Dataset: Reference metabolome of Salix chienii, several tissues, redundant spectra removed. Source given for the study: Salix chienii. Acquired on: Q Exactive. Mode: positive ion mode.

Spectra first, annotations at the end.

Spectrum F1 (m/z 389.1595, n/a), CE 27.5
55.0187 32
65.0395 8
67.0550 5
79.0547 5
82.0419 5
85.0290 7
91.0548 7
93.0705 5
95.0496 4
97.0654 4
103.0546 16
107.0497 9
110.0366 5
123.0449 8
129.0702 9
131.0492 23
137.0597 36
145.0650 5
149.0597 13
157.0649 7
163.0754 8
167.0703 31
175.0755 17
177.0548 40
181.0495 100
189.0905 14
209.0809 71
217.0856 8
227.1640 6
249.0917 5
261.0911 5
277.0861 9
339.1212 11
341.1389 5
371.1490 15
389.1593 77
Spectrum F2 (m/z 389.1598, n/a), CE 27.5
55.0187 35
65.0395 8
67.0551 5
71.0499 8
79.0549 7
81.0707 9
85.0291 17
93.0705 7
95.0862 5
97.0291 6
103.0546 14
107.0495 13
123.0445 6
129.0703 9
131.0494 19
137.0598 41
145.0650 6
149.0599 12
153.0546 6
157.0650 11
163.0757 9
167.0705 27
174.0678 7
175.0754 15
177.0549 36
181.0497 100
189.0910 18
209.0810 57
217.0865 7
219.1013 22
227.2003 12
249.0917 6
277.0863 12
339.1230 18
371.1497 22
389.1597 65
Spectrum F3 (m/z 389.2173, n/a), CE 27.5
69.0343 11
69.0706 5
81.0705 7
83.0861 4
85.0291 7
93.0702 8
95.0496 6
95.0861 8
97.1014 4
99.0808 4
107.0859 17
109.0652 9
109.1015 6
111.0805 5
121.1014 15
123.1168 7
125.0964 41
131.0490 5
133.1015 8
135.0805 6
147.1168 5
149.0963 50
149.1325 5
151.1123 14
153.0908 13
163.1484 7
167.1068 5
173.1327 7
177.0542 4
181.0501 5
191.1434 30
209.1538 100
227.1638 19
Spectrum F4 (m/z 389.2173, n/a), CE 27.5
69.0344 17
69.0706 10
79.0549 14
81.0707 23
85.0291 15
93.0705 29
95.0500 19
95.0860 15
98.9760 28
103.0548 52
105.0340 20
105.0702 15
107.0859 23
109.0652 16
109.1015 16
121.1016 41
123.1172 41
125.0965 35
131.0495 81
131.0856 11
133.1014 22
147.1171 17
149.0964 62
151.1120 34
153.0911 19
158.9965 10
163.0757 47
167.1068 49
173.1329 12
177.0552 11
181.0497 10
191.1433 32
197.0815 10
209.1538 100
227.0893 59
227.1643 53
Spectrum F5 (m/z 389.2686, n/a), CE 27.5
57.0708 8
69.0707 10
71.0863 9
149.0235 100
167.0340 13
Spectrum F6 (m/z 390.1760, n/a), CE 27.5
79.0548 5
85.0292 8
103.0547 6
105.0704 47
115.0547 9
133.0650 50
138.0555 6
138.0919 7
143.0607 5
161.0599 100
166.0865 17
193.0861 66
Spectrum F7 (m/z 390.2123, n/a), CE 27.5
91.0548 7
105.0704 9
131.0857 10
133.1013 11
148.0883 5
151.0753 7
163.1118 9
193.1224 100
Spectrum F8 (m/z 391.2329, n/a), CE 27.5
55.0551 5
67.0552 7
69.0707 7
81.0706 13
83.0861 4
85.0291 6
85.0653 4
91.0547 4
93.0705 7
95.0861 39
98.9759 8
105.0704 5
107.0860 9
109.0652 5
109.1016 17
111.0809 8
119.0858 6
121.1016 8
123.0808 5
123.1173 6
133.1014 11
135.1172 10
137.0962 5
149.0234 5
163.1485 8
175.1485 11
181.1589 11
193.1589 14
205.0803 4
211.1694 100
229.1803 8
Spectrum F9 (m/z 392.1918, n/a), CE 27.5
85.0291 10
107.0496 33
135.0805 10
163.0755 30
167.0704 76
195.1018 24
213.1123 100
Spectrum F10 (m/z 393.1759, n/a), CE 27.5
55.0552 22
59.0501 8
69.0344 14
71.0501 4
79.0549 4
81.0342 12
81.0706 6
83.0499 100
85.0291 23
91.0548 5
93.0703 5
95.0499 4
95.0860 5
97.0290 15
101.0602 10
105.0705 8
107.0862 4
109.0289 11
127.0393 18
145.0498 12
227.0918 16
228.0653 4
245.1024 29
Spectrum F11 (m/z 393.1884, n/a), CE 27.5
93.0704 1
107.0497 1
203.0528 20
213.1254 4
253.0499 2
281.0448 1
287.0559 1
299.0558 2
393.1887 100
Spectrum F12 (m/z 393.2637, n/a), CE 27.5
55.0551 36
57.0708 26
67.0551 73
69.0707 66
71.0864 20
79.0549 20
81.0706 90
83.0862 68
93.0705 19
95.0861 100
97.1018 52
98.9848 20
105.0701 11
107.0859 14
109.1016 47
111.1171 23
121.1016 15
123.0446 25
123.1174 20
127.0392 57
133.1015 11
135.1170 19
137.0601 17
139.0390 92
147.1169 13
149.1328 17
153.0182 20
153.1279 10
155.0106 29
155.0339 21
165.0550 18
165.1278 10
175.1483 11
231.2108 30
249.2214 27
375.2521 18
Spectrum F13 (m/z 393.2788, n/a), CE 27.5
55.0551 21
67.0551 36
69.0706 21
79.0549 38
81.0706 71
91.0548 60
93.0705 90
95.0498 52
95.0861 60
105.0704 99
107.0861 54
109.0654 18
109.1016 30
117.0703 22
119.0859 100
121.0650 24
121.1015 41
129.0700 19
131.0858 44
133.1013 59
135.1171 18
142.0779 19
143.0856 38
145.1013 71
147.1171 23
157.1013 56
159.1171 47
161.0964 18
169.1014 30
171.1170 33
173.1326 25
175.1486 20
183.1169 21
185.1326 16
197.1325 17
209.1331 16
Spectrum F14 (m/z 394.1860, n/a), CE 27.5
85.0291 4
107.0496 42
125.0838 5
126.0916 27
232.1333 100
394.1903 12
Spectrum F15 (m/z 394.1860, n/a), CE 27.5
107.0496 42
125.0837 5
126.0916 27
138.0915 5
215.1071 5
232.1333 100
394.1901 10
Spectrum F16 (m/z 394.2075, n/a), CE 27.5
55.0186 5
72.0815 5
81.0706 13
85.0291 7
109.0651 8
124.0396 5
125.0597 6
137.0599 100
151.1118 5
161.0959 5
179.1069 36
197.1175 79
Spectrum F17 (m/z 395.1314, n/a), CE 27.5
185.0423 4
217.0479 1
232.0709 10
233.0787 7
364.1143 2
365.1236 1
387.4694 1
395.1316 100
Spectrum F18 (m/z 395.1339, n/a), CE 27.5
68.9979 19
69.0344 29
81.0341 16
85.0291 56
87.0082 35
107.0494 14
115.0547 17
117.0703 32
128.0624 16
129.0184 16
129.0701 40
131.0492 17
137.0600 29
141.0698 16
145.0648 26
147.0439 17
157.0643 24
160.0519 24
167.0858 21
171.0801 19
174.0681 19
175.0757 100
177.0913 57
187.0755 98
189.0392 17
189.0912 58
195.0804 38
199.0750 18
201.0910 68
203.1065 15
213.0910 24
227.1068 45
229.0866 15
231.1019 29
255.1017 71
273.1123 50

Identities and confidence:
F1 (389.1595): Ion C21H25O7+, likely [M+H]+ of C21H24O7; structure open. Likely class: Furanoid lignans.
Chance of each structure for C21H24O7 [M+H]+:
- Medioresil, COc1cc(C2OCC3C(c4cc(OC)c(O)c(OC)c4)OCC23)ccc1O 12%
- COc1cc(CC2COCC2C(=O)c2cc(OC)c(O)c(OC)c2)ccc1O (in silico) 11%
- something else 77%
Peak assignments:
- 55.0187: C3H3O+
- 65.0395: C5H5+
- 67.0550: C5H7+
- 79.0547: C6H7+
- 85.0290: C4H5O2+
- 91.0548: C7H7+
- 93.0705: C7H9+
- 95.0496: C6H7O+
- 97.0654: C6H9O+
- 103.0546: C8H7+
- 107.0497: C7H7O+
- 123.0449: C7H7O2+
- 129.0702: C10H9+
- 131.0492: C9H7O+
- 137.0597: C8H9O2+
- 145.0650: C10H9O+
- 149.0597: C9H9O2+
- 157.0649: C11H9O+
- 163.0754: C10H11O2+
- 167.0703: C9H11O3+
- 175.0755: C11H11O2+
- 177.0548: C10H9O3+
- 181.0495: C9H9O4+
- 189.0905: C12H13O2+
- 209.0809: C11H13O4+
- 217.0856: C13H13O3+
- 261.0911: C18H13O2+
- 277.0861: C18H13O3+
- 341.1389: C20H21O5+ (loss of CH4O2)
- 371.1490: C21H23O6+ (loss of H2O)
- 389.1593: precursor
F2 (389.1598): Composition C21H25O7+; not identified further. Likely class: Furanoid lignans.
Peak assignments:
- 55.0187: C3H3O+
- 65.0395: C5H5+
- 67.0551: C5H7+
- 71.0499: C4H7O+
- 79.0549: C6H7+
- 81.0707: C6H9+
- 85.0291: C4H5O2+
- 93.0705: C7H9+
- 95.0862: C7H11+
- 97.0291: C5H5O2+
- 103.0546: C8H7+
- 107.0495: C7H7O+
- 123.0445: C7H7O2+
- 129.0703: C10H9+
- 131.0494: C9H7O+
- 137.0598: C8H9O2+
- 145.0650: C10H9O+
- 149.0599: C9H9O2+
- 153.0546: C8H9O3+
- 157.0650: C11H9O+
- 163.0757: C10H11O2+
- 167.0705: C9H11O3+
- 175.0754: C11H11O2+
- 177.0549: C10H9O3+
- 181.0497: C9H9O4+
- 189.0910: C12H13O2+
- 209.0810: C11H13O4+
- 217.0865: C13H13O3+
- 219.1013: C13H15O3+
- 277.0863: C18H13O3+
- 339.1230: C20H19O5+ (loss of CH6O2)
- 371.1497: C21H23O6+ (loss of H2O)
- 389.1597: precursor
F3 (389.2173): Ion C19H33O8+, likely [M+H]+ of C19H32O8; structure open. Likely class: Fatty Acyls.
Peak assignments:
- 69.0343: C4H5O+
- 69.0706: C5H9+
- 81.0705: C6H9+
- 83.0861: C6H11+
- 85.0291: C4H5O2+
- 93.0702: C7H9+
- 95.0496: C6H7O+
- 95.0861: C7H11+
- 97.1014: C7H13+
- 99.0808: C6H11O+
- 107.0859: C8H11+
- 109.0652: C7H9O+
- 109.1015: C8H13+
- 111.0805: C7H11O+
- 121.1014: C9H13+
- 123.1168: C9H15+
- 125.0964: C8H13O+
- 131.0490: C9H7O+
- 133.1015: C10H13+
- 135.0805: C9H11O+
- 147.1168: C11H15+
- 149.0963: C10H13O+
- 149.1325: C11H17+
- 151.1123: C10H15O+
- 153.0908: C9H13O2+
- 163.1484: C12H19+
- 167.1068: C10H15O2+
- 173.1327: C13H17+
- 177.0542: C10H9O3+
- 181.0501: C9H9O4+
- 191.1434: C13H19O+
- 209.1538: C13H21O2+
- 227.1638: C13H23O3+
F4 (389.2173): Ion C19H33O8+, likely [M+H]+ of C19H32O8; structure open.
Peak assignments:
- 69.0344: C4H5O+
- 69.0706: C5H9+
- 79.0549: C6H7+
- 81.0707: C6H9+
- 85.0291: C4H5O2+
- 93.0705: C7H9+
- 95.0500: C6H7O+
- 95.0860: C7H11+
- 103.0548: C8H7+
- 105.0340: C7H5O+
- 105.0702: C8H9+
- 107.0859: C8H11+
- 109.0652: C7H9O+
- 109.1015: C8H13+
- 121.1016: C9H13+
- 123.1172: C9H15+
- 125.0965: C8H13O+
- 131.0495: C9H7O+
- 131.0856: C10H11+
- 133.1014: C10H13+
- 147.1171: C11H15+
- 149.0964: C10H13O+
- 151.1120: C10H15O+
- 153.0911: C9H13O2+
- 163.0757: C10H11O2+
- 167.1068: C10H15O2+
- 173.1329: C13H17+
- 177.0552: C10H9O3+
- 181.0497: C9H9O4+
- 191.1433: C13H19O+
- 197.0815: C10H13O4+
- 209.1538: C13H21O2+
- 227.1643: C13H23O3+
F5 (389.2686): Composition C24H37O4+; not identified further. Likely class: Benzene and substituted derivatives.
Peak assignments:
- 57.0708: C4H9+
- 69.0707: C5H9+
- 71.0863: C5H11+
- 149.0235: C8H5O3+
- 167.0340: C8H7O4+
F6 (390.1760): C17H24O9, [M+NH4]+: Syringin or an isomer (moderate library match). COc1cc(C=CCO)cc(OC)c1OC1OC(CO)C(O)C(O)C1O. Compound class: Organic oxygen compounds / Organooxygen compounds.
Peak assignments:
- 79.0548: C6H7+
- 85.0292: C4H5O2+
- 103.0547: C8H7+
- 105.0704: C8H9+
- 115.0547: C9H7+
- 133.0650: C9H9O+
- 161.0599: C10H9O2+
- 166.0865: C9H12NO2+
- 193.0861: C11H13O3+
F7 (390.2123): Level 3: related to the [M+NH4]+ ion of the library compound, CC(C)c1ccc(CO)cc1OC1OC(CO)C(O)C(O)C1O, with +C2H4O (+44.0262 Da). Ion C18H32NO8+, neutral C18H28O8. The link is tentative.
Peak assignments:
- 91.0548: C7H7+
- 105.0704: C8H9+
- 131.0857: C10H11+
- 151.0753: C9H11O2+
- 193.1224: C12H17O2+
F8 (391.2329): Ion C19H35O8+, likely [M+H]+ of C19H34O8; structure open.
Peak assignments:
- 55.0551: C4H7+
- 67.0552: C5H7+
- 69.0707: C5H9+
- 81.0706: C6H9+
- 83.0861: C6H11+
- 85.0291: C4H5O2+
- 85.0653: C5H9O+
- 91.0547: C7H7+
- 93.0705: C7H9+
- 95.0861: C7H11+
- 105.0704: C8H9+
- 107.0860: C8H11+
- 109.0652: C7H9O+
- 109.1016: C8H13+
- 111.0809: C7H11O+
- 119.0858: C9H11+
- 121.1016: C9H13+
- 123.0808: C8H11O+
- 123.1173: C9H15+
- 133.1014: C10H13+
- 135.1172: C10H15+
- 137.0962: C9H13O+
- 149.0234: C8H5O3+
- 163.1485: C12H19+
- 175.1485: C13H19+
- 181.1589: C12H21O+
- 193.1589: C13H21O+
- 211.1694: C13H23O2+
- 229.1803: C13H25O3+
F9 (392.1918): Ion C17H30NO9+, likely [M+NH4]+ of C17H26O9; structure open. Likely class: Organooxygen compounds.
Chance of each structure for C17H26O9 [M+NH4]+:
- Dihydrosyringin, COc1cc(CCCO)cc(OC)c1OC1OC(CO)C(O)C(O)C1O 47%
- something else 53%
Peak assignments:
- 85.0291: C4H5O2+
- 107.0496: C7H7O+
- 135.0805: C9H11O+
- 163.0755: C10H11O2+
- 167.0704: C9H11O3+
- 195.1018: C11H15O3+
- 213.1123: C11H17O4+
F10 (393.1759): Tentative composition C17H29O10+.
Peak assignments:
- 55.0552: C4H7+
- 59.0501: C3H7O+
- 69.0344: C4H5O+
- 71.0501: C4H7O+
- 79.0549: C6H7+
- 81.0342: C5H5O+
- 81.0706: C6H9+
- 83.0499: C5H7O+
- 85.0291: C4H5O2+
- 91.0548: C7H7+
- 93.0703: C7H9+
- 95.0499: C6H7O+
- 95.0860: C7H11+
- 97.0290: C5H5O2+
- 101.0602: C5H9O2+
- 105.0705: C8H9+
- 107.0862: C8H11+
- 109.0289: C6H5O2+
- 127.0393: C6H7O3+
- 145.0498: C6H9O4+
- 227.0918: C11H15O5+
- 245.1024: C11H17O6+
F11 (393.1884): Ion C19H30NaO7+, likely [M+Na]+ of C19H30O7; structure open.
Peak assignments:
- 93.0704: C7H9+
- 107.0497: C7H7O+
- 203.0528: C6H12NaO6+
- 213.1254: C13H18NaO+
- 393.1887: precursor
F12 (393.2637): Composition C23H37O5+; not identified further.
Peak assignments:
- 55.0551: C4H7+
- 57.0708: C4H9+
- 67.0551: C5H7+
- 69.0707: C5H9+
- 71.0864: C5H11+
- 79.0549: C6H7+
- 81.0706: C6H9+
- 83.0862: C6H11+
- 93.0705: C7H9+
- 95.0861: C7H11+
- 97.1018: C7H13+
- 105.0701: C8H9+
- 107.0859: C8H11+
- 109.1016: C8H13+
- 111.1171: C8H15+
- 121.1016: C9H13+
- 123.0446: C7H7O2+
- 123.1174: C9H15+
- 127.0392: C6H7O3+
- 133.1015: C10H13+
- 135.1170: C10H15+
- 137.0601: C8H9O2+
- 139.0390: C7H7O3+
- 147.1169: C11H15+
- 149.1328: C11H17+
- 153.0182: C7H5O4+
- 153.1279: C10H17O+
- 155.0339: C7H7O4+
- 165.0550: C9H9O3+
- 165.1278: C11H17O+
- 175.1483: C13H19+
- 231.2108: C17H27+
- 249.2214: C17H29O+
- 375.2521: C23H35O4+ (loss of H2O)
F13 (393.2788): Composition C27H37O2+; not identified further. Likely class: Prenol lipids.
Peak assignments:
- 55.0551: C4H7+
- 67.0551: C5H7+
- 69.0706: C5H9+
- 79.0549: C6H7+
- 81.0706: C6H9+
- 91.0548: C7H7+
- 93.0705: C7H9+
- 95.0498: C6H7O+
- 95.0861: C7H11+
- 105.0704: C8H9+
- 107.0861: C8H11+
- 109.0654: C7H9O+
- 109.1016: C8H13+
- 117.0703: C9H9+
- 119.0859: C9H11+
- 121.0650: C8H9O+
- 121.1015: C9H13+
- 129.0700: C10H9+
- 131.0858: C10H11+
- 133.1013: C10H13+
- 135.1171: C10H15+
- 142.0779: C11H10+•
- 143.0856: C11H11+
- 145.1013: C11H13+
- 147.1171: C11H15+
- 157.1013: C12H13+
- 159.1171: C12H15+
- 161.0964: C11H13O+
- 169.1014: C13H13+
- 171.1170: C13H15+
- 173.1326: C13H17+
- 175.1486: C13H19+
- 183.1169: C14H15+
- 185.1326: C14H17+
- 197.1325: C15H17+
- 209.1331: C16H17+
F14 (394.1860): Ion C20H28NO7+, likely [M+H]+ of C20H27NO7; structure open.
Peak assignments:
- 85.0291: C4H5O2+
- 107.0496: C7H7O+
- 126.0916: C7H12NO+
- 232.1333: C14H18NO2+
- 394.1903: precursor
F15 (394.1860): Composition C20H28NO7+; not identified further.
Peak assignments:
- 107.0496: C7H7O+
- 126.0916: C7H12NO+
- 138.0915: C8H12NO+
- 215.1071: C14H15O2+
- 232.1333: C14H18NO2+
- 394.1901: precursor
F16 (394.2075): Composition C17H32NO9+; not identified further.
Peak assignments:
- 55.0186: C3H3O+
- 81.0706: C6H9+
- 85.0291: C4H5O2+
- 109.0651: C7H9O+
- 125.0597: C7H9O2+
- 137.0599: C8H9O2+
- 151.1118: C10H15O+
- 161.0959: C11H13O+
- 179.1069: C11H15O2+
- 197.1175: C11H17O3+
F17 (395.1314): [M+Na]+ of Syringin (C17H24O9); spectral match. COc1cc(C=CCO)cc(OC)c1OC1OC(CO)C(O)C(O)C1O No standard was run, so an isomer is possible. Compound class: Organooxygen compounds.
Peak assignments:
- 185.0423: C6H10NaO5+
- 217.0479: C10H10NaO4+
- 232.0709: C11H13NaO4+•
- 233.0787: C11H14NaO4+
- 364.1143: C16H21NaO8+•
- 395.1316: precursor
F18 (395.1339): Composition C19H23O9+; not identified further.
Peak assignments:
- 68.9979: C3HO2+
- 69.0344: C4H5O+
- 81.0341: C5H5O+
- 85.0291: C4H5O2+
- 87.0082: C3H3O3+
- 107.0494: C7H7O+
- 115.0547: C9H7+
- 117.0703: C9H9+
- 128.0624: C10H8+•
- 129.0184: C5H5O4+
- 129.0701: C10H9+
- 131.0492: C9H7O+
- 137.0600: C8H9O2+
- 141.0698: C11H9+
- 145.0648: C10H9O+
- 147.0439: C9H7O2+
- 157.0643: C11H9O+
- 160.0519: C10H8O2+•
- 167.0858: C13H11+
- 171.0801: C12H11O+
- 174.0681: C11H10O2+•
- 175.0757: C11H11O2+
- 177.0913: C11H13O2+
- 187.0755: C12H11O2+
- 189.0392: C7H9O6+
- 189.0912: C12H13O2+
- 195.0804: C14H11O+
- 199.0750: C13H11O2+
- 201.0910: C13H13O2+
- 203.1065: C13H15O2+
- 213.0910: C14H13O2+
- 227.1068: C15H15O2+
- 229.0866: C14H13O3+
- 231.1019: C14H15O3+
- 255.1017: C16H15O3+
- 273.1123: C16H17O4+
